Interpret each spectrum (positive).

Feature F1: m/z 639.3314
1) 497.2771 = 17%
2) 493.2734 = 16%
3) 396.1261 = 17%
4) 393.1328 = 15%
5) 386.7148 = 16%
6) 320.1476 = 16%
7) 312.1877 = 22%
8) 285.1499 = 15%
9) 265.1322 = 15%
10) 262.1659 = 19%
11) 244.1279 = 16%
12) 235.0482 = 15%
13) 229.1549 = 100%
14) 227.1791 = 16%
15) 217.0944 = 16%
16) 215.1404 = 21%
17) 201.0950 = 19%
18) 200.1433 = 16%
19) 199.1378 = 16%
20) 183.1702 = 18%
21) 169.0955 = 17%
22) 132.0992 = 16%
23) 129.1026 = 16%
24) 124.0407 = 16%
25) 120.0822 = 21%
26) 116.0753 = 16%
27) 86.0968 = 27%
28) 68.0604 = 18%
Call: Level 4: C34H39FN10O2 | [M+H]+. It comes off at 286 s.

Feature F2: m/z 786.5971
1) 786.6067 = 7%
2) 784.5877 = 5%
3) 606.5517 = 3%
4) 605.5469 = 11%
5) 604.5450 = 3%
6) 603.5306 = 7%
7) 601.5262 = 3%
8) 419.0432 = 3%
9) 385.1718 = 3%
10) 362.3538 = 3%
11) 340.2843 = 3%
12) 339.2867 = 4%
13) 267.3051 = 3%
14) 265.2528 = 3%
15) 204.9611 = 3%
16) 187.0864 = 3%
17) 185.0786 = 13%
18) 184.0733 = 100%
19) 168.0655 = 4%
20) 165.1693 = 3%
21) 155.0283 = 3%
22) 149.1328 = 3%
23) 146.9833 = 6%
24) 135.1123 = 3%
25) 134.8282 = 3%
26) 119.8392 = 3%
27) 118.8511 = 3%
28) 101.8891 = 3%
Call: The ion is C44H85NO8P+. Class: Glycerophospholipids. Estimated probability 0.98. It comes off at 487 s.

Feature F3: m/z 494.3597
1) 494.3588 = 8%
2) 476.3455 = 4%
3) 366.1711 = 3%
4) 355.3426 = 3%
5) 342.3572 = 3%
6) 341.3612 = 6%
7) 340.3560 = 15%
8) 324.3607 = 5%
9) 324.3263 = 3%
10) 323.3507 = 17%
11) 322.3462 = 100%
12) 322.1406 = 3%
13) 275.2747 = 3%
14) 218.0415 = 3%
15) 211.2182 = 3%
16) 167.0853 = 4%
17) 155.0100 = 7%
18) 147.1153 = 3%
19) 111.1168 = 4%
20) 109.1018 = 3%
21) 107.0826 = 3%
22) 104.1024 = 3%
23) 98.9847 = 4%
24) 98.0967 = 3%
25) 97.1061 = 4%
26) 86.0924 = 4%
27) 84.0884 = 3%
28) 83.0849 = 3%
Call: Lipid LPE O-20:1 (C25H52NO6P, [M+H]+); chains and positions are not fixed. Estimated probability 0.91. It comes off at 498 s.

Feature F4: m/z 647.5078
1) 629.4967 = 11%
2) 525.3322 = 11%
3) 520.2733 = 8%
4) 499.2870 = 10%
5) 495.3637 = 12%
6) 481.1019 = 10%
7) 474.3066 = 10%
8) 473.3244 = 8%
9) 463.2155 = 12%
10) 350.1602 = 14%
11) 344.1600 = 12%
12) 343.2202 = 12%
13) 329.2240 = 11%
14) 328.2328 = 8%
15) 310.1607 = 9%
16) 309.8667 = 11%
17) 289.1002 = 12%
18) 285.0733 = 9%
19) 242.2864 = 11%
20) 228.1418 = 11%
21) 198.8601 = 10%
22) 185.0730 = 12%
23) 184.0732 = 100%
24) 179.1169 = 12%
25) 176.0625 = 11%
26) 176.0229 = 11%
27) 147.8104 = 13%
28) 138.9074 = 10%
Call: Fragments are those of a sphingomyelin. Mass fits SM 30:1;O2, C35H71N2O6P, as [M+H]+. Sum composition; the individual chains are not resolved. It comes off at 541 s.

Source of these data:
Sample origin: Homo sapiens
Instrument: maXis
Study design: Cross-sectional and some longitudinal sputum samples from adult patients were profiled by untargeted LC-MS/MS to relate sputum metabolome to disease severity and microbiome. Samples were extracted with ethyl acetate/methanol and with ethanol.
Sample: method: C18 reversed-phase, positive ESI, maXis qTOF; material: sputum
Data set: Cross Sectional CF Sputum Samples
Keywords: cystic fibrosis, sputum
Accession: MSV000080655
